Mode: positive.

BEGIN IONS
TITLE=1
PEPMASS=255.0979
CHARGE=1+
94.054 9
121.077 7 C7H9N2+
122.084 4
123.055 4 C6H7N2O+
137.071 13 C7H9N2O+
149.071 22 C8H9N2O+
153.065 4 C7H9N2O2+
165.066 32 C8H9N2O2+
166.073 39 C8H10N2O2+•
167.081 19 C8H11N2O2+
167.119 6 C9H15N2O+
179.082 38 C9H11N2O2+
179.117 7
180.086 4
191.082 8 C10H11N2O2+
193.061 14 C9H9N2O3+
194.067 5
195.076 100 C9H11N2O3+
196.079 12
197.128 6
207.076 18 C10H11N2O3+
209.092 11 C10H13N2O3+
225.087 40 C10H13N2O4+
226.089 5
237.086 37 C11H13N2O4+
238.091 6
239.100 4
255.097 20 C11H15N2O5+ precursor
END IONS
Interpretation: Ion formula C11H15N2O5+; adduct and structure open. RT = 20 s

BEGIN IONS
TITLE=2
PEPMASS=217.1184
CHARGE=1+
95.062 7
96.068 7
107.060 8 C6H7N2+
109.076 100 C6H9N2+
110.078 5
121.076 18 C7H9N2+
122.083 22 C7H10N2+•
123.091 7 C7H11N2+
133.075 6 C8H9N2+
135.092 21
136.095 4
138.079 6
139.088 9 C7H11N2O+
151.086 6 C8H11N2O+
163.084 6
181.097 11 C9H13N2O2+
199.107 18 C9H15N2O3+
200.125 5
END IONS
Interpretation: Ion C9H17N2O4+, likely [M+H]+ of C9H16N2O4; structure open. Likely class: Azoles. RT = 21 s

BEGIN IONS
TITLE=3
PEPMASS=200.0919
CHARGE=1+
94.067 10
95.037 7
95.073 6
107.062 9
108.043 28 C6H6NO+
108.085 8
109.052 100 C6H7NO+•
109.076 16
110.059 24
110.079 7
114.090 6 C6H12NO+
122.061 35 C7H8NO+
123.067 18 C7H9NO+•
126.090 8 C7H12NO+
133.051 8
133.074 7
134.061 15 C8H8NO+
135.090 10
136.077 28 C8H10NO+
138.054 12 C7H8NO2+
139.062 7
146.061 7 C9H8NO+
152.070 19 C8H10NO2+
164.069 11
181.097 8
182.081 8 C9H12NO3+
184.131 7
200.091 24 C9H14NO4+ precursor
END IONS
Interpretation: Ion formula C9H14NO4+; adduct and structure open. RT = 23 s

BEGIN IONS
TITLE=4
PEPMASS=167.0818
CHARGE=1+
82.053 8
94.066 15
95.060 29 C5H7N2+
96.068 19
104.053 9
106.065 9 C7H8N+
107.060 13 C6H7N2+
108.044 14 C6H6NO+
108.068 21 C6H8N2+•
109.052 16 C6H7NO+•
109.075 16 C6H9N2+
110.060 10 C6H8NO+
110.084 15
120.069 12 C7H8N2+•
121.076 100 C7H9N2+
122.062 12
122.083 40 C7H10N2+•
123.092 54 C7H11N2+
133.051 8
134.058 15
136.098 9
137.106 19
139.087 15 C7H11N2O+
149.070 10 C8H9N2O+
149.107 8
150.055 9 C8H8NO2+
152.077 9
167.081 47 C8H11N2O2+ precursor
END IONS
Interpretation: Ion formula C8H11N2O2+; adduct and structure open. RT = 26 s

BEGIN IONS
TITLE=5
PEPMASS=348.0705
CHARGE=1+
95.061 12
97.030 6
116.070 7 C5H10NO2+
119.034 5 C4H7O4+
130.050 6 C5H8NO3+
130.097 5 C5H12N3O+
136.061 100
137.063 7
158.089 8
160.034 5 C4H6N3O4+
160.085 4
174.103 10 C10H12N3+
175.119 15
176.078 4
188.085 5
200.088 7
201.096 5
202.098 21
207.077 4
226.099 5
228.077 4
230.093 11
244.072 5
254.094 5
259.140 7
274.081 8
291.109 12
333.121 4
END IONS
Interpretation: [M+H]+ of C10H14N5O7P: adenosine 5'-monophosphate, Nc1ncnc2c1ncn2C1OC(COP(=O)(O)O)C(O)C1O, or an isomer much like it. RT = 28 s.
Chance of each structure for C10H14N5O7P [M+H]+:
adenosine 5'-monophosphate, Nc1ncnc2c1ncn2C1OC(COP(=O)(O)O)C(O)C1O, p=0.45
3'-AMP, Nc1ncnc2c1ncn2C1OC(CO)C(OP(=O)(O)O)C1O, p=0.11
2'-Adenylic acid, Nc1ncnc2c1ncn2C1OC(CO)C(O)C1OP(=O)(O)O, p=0.10
Nc1ncnc2c1ncn2C1(O)OCC(OCP(=O)(O)O)C1O, p=0.06
7-(5-O-phosphono-ribofuranosyl)-7H-purin-2-amine, N=c1nc2ncn(C3OC(COP(=O)(O)O)C(O)C3O)c2c[nH]1, p=0.05
other, p=0.23

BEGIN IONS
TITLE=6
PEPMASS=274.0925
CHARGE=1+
84.045 23 C4H6NO+
97.029 82 C5H5O2+
108.044 10 C6H6NO+
109.029 36 C6H5O2+
114.055 50 C5H8NO2+
124.040 7 C6H6NO2+
126.055 13 C6H8NO2+
127.038 10 C6H7O3+
129.065 10
130.050 77 C5H8NO3+
136.039 12 C7H6NO2+
136.075 17 C8H10NO+
142.050 27 C6H8NO3+
146.059 16 C9H8NO+
147.045 13 C9H7O2+
148.039 7 C8H6NO2+
154.050 56 C7H8NO3+
164.070 75 C9H10NO2+
174.055 9 C10H8NO2+
182.081 10 C9H12NO3+
192.065 100 C10H10NO3+
193.069 17
195.079 10
210.076 13 C10H12NO4+
213.086 8
226.072 7 C10H12NO5+
238.071 45 C11H12NO5+
239.074 9
END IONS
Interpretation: Ion C11H16NO7+, likely [M+H]+ of C11H15NO7; structure open. RT = 29 s.
Chance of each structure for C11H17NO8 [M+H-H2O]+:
O=C(O)C1CCC(=O)N1CC1(O)OCC(O)C(O)C1O, p=0.08
N-Fructosyl pyroglutamate, O=C(O)C1CCC(=O)N1CC1(O)OC(CO)C(O)C1O, p=0.07
other, p=0.85

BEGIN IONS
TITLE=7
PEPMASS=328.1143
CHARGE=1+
108.044 18 C6H6NO+
134.060 21 C8H8NO+
136.039 16 C7H6NO2+
136.075 18 C8H10NO+
147.055 23 C8H7N2O+
148.040 21 C8H6NO2+
150.055 16 C8H8NO2+
151.085 15
160.039 21 C9H6NO2+
162.054 57 C9H8NO2+
178.049 33 C9H8NO3+
179.082 52 C9H11N2O2+
180.067 15 C12H8N2+•
190.051 29 C10H8NO3+
202.050 16 C11H8NO3+
204.066 23 C11H10NO3+
205.062 19 C10H9N2O3+
206.044 29 C10H8NO4+
208.060 44 C10H10NO4+
223.071 100 C10H11N2O4+
225.085 28 C10H13N2O4+
233.055 25 C11H9N2O4+
234.039 38 C11H8NO5+
250.082 19 C11H12N3O4+
251.066 60 C11H11N2O5+
275.065 34 C13H11N2O5+
276.051 18
293.077 29 C13H13N2O6+
END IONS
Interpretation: Ion C13H18N3O7+, likely [M+H]+ of C13H17N3O7; structure open. RT = 29 s

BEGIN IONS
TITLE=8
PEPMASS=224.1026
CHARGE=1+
94.065 32 C6H8N+
95.061 24 C5H7N2+
106.063 15
107.062 21
109.076 28 C6H9N2+
121.076 54 C7H9N2+
122.063 19
122.084 18 C7H10N2+•
133.076 21 C8H9N2+
135.057 19
135.091 86
136.099 37 C8H12N2+•
147.068 22 C9H9NO+•
149.106 100 C9H13N2+
150.115 62 C9H14N2+•
151.085 17
163.087 17 C9H11N2O+
163.123 24
164.082 21 C8H10N3O+
165.065 19 C8H9N2O2+
165.101 22 C9H13N2O+
179.085 24
179.118 52
191.114 16
195.113 17
207.078 17
207.113 20
209.129 39
END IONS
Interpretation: Ion C10H14N3O3+, likely [M+H]+ of C10H13N3O3; structure open. RT = 32 s

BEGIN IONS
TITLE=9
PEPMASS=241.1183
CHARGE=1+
95.060 37 C5H7N2+
109.077 68 C6H9N2+
122.059 32
123.092 28 C7H11N2+
125.107 32 C7H13N2+
133.077 29
135.093 51
136.076 27 C8H10NO+
136.099 28 C8H12N2+•
149.080 37 C6H13O4+
150.090 33 C9H12NO+
151.087 100 C8H11N2O+
151.123 44 C9H15N2+
153.102 28 C8H13N2O+
157.096 59 C7H13N2O2+
163.087 28 C9H11N2O+
165.102 44 C9H13N2O+
166.109 30 C9H14N2O+•
179.081 50 C9H11N2O2+
179.116 30
181.098 33 C9H13N2O2+
193.097 32 C10H13N2O2+
195.113 27 C10H15N2O2+
222.120 36
223.108 44 C11H15N2O3+
225.125 53
239.138 37
241.120 30 C11H17N2O4+ precursor
END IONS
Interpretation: Tentative composition C11H17N2O4+. RT = 35 s

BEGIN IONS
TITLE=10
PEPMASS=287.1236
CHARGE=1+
120.068 32 C7H8N2+•
121.075 44 C7H9N2+
133.076 62 C8H9N2+
135.090 36
136.062 38 C7H8N2O+•
137.071 31 C7H9N2O+
139.086 37 C7H11N2O+
145.075 44 C9H9N2+
147.056 67 C8H7N2O+
149.071 75 C8H9N2O+
150.078 52 C8H10N2O+•
151.085 47 C8H11N2O+
161.071 100 C9H9N2O+
163.086 78 C9H11N2O+
175.086 39 C10H11N2O+
177.065 37 C9H9N2O2+
177.101 30 C10H13N2O+
179.081 53 C9H11N2O2+
180.087 32 C6H14NO5+
191.078 42
193.097 48 C10H13N2O2+
197.092 32 C9H13N2O3+
203.076 32
209.092 81 C10H13N2O3+
249.123 63
267.132 34
285.146 53
287.124 67 C12H19N2O6+ precursor
END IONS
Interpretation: Ion formula C12H19N2O6+; adduct and structure open. RT = 42 s

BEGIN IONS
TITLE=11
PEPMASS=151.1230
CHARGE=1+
80.054 7
81.068 5
83.057 4
91.056 4
92.050 4 C6H6N+
94.066 38 C6H8N+
95.069 5
95.072 16
96.069 5
97.074 6
104.012 4
106.069 5
107.061 11 C6H7N2+
108.064 4
108.081 9 C7H10N+
109.077 16 C6H9N2+
110.084 5
120.048 5
120.067 4
121.075 17 C7H9N2+
122.082 4
123.090 7 C7H11N2+
133.078 6
134.064 5
135.091 51
136.099 100 C8H12N2+•
137.101 13
151.123 63 C9H15N2+ precursor
END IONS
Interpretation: Ion formula C9H15N2+; adduct and structure open. RT = 53 s

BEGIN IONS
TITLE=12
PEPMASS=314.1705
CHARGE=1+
87.045 5
107.057 6
123.092 5 C7H11N2+
130.065 4
133.075 15 C8H9N2+
135.056 9 C7H7N2O+
136.078 4
149.072 7
151.087 22 C8H11N2O+
163.087 4 C9H11N2O+
175.087 17
181.097 6 C9H13N2O2+
193.097 47 C10H13N2O2+
194.101 7
209.093 4
211.108 18 C10H15N2O3+
219.116 7
237.123 8 C12H17N2O3+
249.126 5
255.131 4
279.132 20 C14H19N2O4+
280.139 4
295.127 6
296.160 8 C14H22N3O4+
297.144 100 C14H21N2O5+
298.147 15
312.152 4
314.171 56 C14H24N3O5+ precursor
END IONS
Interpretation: Ion C14H24N3O5+, likely [M+NH4]+ of C14H20N2O5; structure open. RT = 63 s

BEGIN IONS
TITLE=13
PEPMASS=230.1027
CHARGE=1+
80.049 28 C5H6N+
81.035 24
94.065 43 C6H8N+
95.051 45
96.045 91 C5H6NO+
97.030 62 C5H5O2+
98.061 100 C5H8NO+
99.048 37
106.066 31 C7H8N+
110.060 63 C6H8NO+
111.045 36 C6H7O2+
112.040 35 C5H6NO2+
114.055 52 C5H8NO2+
122.059 65 C7H8NO+
123.065 27
124.076 66 C7H10NO+
136.076 36 C8H10NO+
137.083 30 C8H11NO+•
139.083 25
140.070 85 C7H10NO2+
145.074 54
148.080 26
152.070 39 C8H10NO2+
166.086 46 C9H12NO2+
182.082 39 C9H12NO3+
194.083 52
212.093 72 C10H14NO4+
230.102 49 C10H16NO5+ precursor
END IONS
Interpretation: Ion formula C10H16NO5+; adduct and structure open. RT = 66 s

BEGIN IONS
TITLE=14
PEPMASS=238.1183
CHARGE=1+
106.065 22 C7H8N+
108.081 33 C7H10N+
121.075 34 C7H9N2+
123.092 25 C7H11N2+
133.076 43 C8H9N2+
135.060 22
136.076 30 C8H10NO+
138.075 22
145.076 24 C9H9N2+
147.091 42
149.073 25
149.104 23
151.091 34
160.097 23 C7H14NO3+
167.115 35
175.087 83 C10H11N2O+
176.093 63 C10H12N2O+•
177.067 24 C9H9N2O2+
177.101 29 C10H13N2O+
178.121 22
192.114 35 C10H14N3O+
193.059 53
193.102 24
194.090 36
195.105 22
209.018 22
221.091 100 C11H13N2O3+
221.128 36
END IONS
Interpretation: Ion C11H16N3O3+, likely [M+H]+ of C11H15N3O3; structure open. RT = 69 s

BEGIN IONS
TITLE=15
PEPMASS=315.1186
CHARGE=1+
120.044 23 C7H6NO+
120.079 21
136.076 17 C8H10NO+
138.055 24 C7H8NO2+
146.060 20 C9H8NO+
147.053 20
148.039 34 C8H6NO2+
149.047 17 C8H7NO2+•
162.055 33 C9H8NO2+
164.070 23 C9H10NO2+
166.049 57 C8H8NO3+
166.084 30
168.065 18 C8H10NO3+
176.032 19
182.079 25
190.049 18 C10H8NO3+
194.045 68 C9H8NO4+
208.061 30 C10H10NO4+
210.075 92 C10H12NO4+
211.077 20
212.090 56 C10H14NO4+
218.044 55 C11H8NO4+
236.054 40 C11H10NO5+
237.087 22 C11H13N2O4+
238.069 100 C11H12NO5+
252.085 31 C12H14NO5+
262.071 42 C13H12NO5+
280.081 34 C13H14NO6+
END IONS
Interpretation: Ion formula C13H19N2O7+; adduct and structure open. RT = 76 s

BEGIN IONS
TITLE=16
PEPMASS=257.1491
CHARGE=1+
96.072 25
107.059 26 C6H7N2+
108.068 21 C6H8N2+•
109.076 100 C6H9N2+
121.076 65 C7H9N2+
132.070 25
133.076 57 C8H9N2+
134.083 26 C8H10N2+•
135.092 61
137.071 48 C7H9N2O+
145.074 24
147.091 33
149.070 50
151.087 38 C8H11N2O+
153.102 87 C8H13N2O+
159.092 56 C10H11N2+
161.070 35 C9H9N2O+
163.087 23 C9H11N2O+
175.086 64 C10H11N2O+
177.101 26 C10H13N2O+
181.096 32 C9H13N2O2+
187.085 38 C11H11N2O+
193.096 39 C10H13N2O2+
205.097 26 C11H13N2O2+
221.130 24 C12H17N2O2+
239.140 58 C12H19N2O3+
241.117 23 C11H17N2O4+
257.148 81 C12H21N2O4+ precursor
END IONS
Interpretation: Tentative composition C12H21N2O4+. RT = 76 s

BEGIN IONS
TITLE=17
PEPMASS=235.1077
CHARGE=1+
109.077 2
122.061 2 C7H8NO+
131.063 4
132.069 3 C8H8N2+•
133.075 11 C8H9N2+
134.056 2
135.091 2
145.076 4 C9H9N2+
146.084 11 C9H10N2+•
147.091 10
148.072 3
159.091 6 C10H11N2+
161.071 25 C9H9N2O+
161.105 2
162.078 11 C9H10N2O+•
163.086 22 C9H11N2O+
173.072 2
175.086 23 C10H11N2O+
176.094 11 C10H12N2O+•
177.104 3
187.087 3 C11H11N2O+
188.096 4
189.101 5 C11H13N2O+
190.086 3 C11H12NO2+
199.084 2
217.096 4 C12H13N2O2+
219.116 3
235.108 100 C12H15N2O3+ precursor
END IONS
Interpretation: Ion formula C12H15N2O3+; adduct and structure open. RT = 78 s

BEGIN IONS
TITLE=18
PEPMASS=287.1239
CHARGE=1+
82.066 23 C5H8N+
94.065 55 C6H8N+
120.081 53 C8H10N+
125.071 19 C6H9N2O+
133.079 17
137.070 21
148.075 15 C9H10NO+
152.063 15
160.076 31 C10H10NO+
161.072 17 C9H9N2O+
162.087 16
163.086 19 C9H11N2O+
166.085 18 C9H12NO2+
173.072 15 C10H9N2O+
188.070 18 C11H10NO2+
190.086 36 C11H12NO2+
191.081 31 C10H11N2O2+
197.090 21 C9H13N2O3+
204.065 19 C11H10NO3+
208.098 28 C11H14NO3+
209.093 17 C10H13N2O3+
214.095 19 C9H14N2O4+•
216.065 21 C12H10NO3+
226.107 100 C11H16NO4+
227.107 21
233.090 15 C12H13N2O3+
269.113 24 C12H17N2O5+
287.124 35 C12H19N2O6+ precursor
END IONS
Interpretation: Ion C12H19N2O6+, likely [M+H]+ of C12H18N2O6; structure open. RT = 80 s

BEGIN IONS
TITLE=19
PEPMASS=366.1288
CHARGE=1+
130.047 7
159.094 8
176.082 12 C9H10N3O+
182.091 8 C8H12N3O2+
186.103 9 C11H12N3+
200.080 11 C8H12N2O4+•
214.097 19 C12H12N3O+
215.105 8
216.113 10 C12H14N3O+
232.110 9
242.090 15 C10H14N2O5+•
244.105 10 C10H16N2O5+•
249.086 8 C12H13N2O4+
256.106 8
260.102 19 C13H14N3O3+
276.097 30 C13H14N3O4+
277.099 8
288.099 36
290.112 8 C14H16N3O4+
302.113 11 C15H16N3O4+
306.108 100 C14H16N3O5+
307.112 9
318.107 9 C15H16N3O5+
320.127 8
330.108 17 C16H16N3O5+
346.143 8
348.119 14 C16H18N3O6+
364.186 9
END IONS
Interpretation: Ion C16H20N3O7+, likely [M+H]+ of C16H19N3O7; structure open. RT = 91 s

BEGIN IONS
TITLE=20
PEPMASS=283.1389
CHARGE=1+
94.066 11 C6H8N+
95.061 6 C5H7N2+
105.072 6
108.045 9 C6H6NO+
110.060 7 C6H8NO+
112.086 8 C5H10N3+
117.070 13 C9H9+
119.073 19 C8H9N+•
120.045 13 C7H6NO+
120.080 9 C8H10N+
132.080 37 C9H10N+
133.083 6
134.096 100 C9H12N+
135.098 7
144.080 14 C10H10N+
160.075 10 C10H10NO+
161.107 7 C10H13N2+
162.091 48 C10H12NO+
163.090 6
176.117 6 C10H14N3+
178.087 25 C10H12NO2+
204.113 12 C11H14N3O+
205.096 12 C11H13N2O2+
206.081 20 C11H12NO3+
207.081 6
248.103 7 C12H14N3O3+
265.128 20 C12H17N4O3+
283.137 9 C12H19N4O4+ precursor
END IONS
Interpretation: Ion C12H19N4O4+, likely [M+H]+ of C12H18N4O4; structure open. Likely class: Carboxylic acids and derivatives. RT = 92 s

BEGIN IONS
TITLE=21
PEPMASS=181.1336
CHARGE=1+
77.039 11 C6H5+
93.059 19
94.065 100 C6H8N+
95.066 7
97.074 9
97.969 10
106.065 8 C7H8N+
108.071 10
109.077 14 C6H9N2+
110.084 23
119.059 19
120.073 8
121.079 29
122.058 10
123.055 8 C6H7N2O+
123.092 55 C7H11N2+
124.069 7
133.077 15
135.091 23
136.086 58
137.085 19 C8H11NO+•
137.103 23
138.110 7
154.099 13
162.080 8
164.071 11
179.117 8
181.134 38 C10H17N2O+ precursor
END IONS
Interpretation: Ion C10H17N2O+, likely [M+H]+ of C10H16N2O; structure open. RT = 94 s

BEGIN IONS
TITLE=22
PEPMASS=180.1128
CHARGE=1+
83.065 5
91.053 5 C7H7+
94.066 8 C6H8N+
95.068 5
106.065 6 C7H8N+
107.061 9 C6H7N2+
108.079 7
109.047 8
109.075 15 C6H9N2+
110.094 5
119.058 6
120.050 5
120.070 8
121.077 18 C7H9N2+
133.076 13 C8H9N2+
134.059 6 C8H8NO+
134.085 6
135.091 100
136.096 16
137.070 16 C7H9N2O+
138.101 6
139.062 5
161.068 5
162.054 5
163.086 14 C9H11N2O+
163.122 7
177.102 6
180.115 13 C9H14N3O+ precursor
END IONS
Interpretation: Ion formula C9H14N3O+; adduct and structure open. Another ion of the same compound would help confirm this. RT = 103 s

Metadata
Species: Solanum tuberosum
Mass spectrometer: maXis Impact
Strain: Russet Burbank
Treatment: Chips
Flesh color: White
Method: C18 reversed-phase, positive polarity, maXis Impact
Material: potato tuber
Data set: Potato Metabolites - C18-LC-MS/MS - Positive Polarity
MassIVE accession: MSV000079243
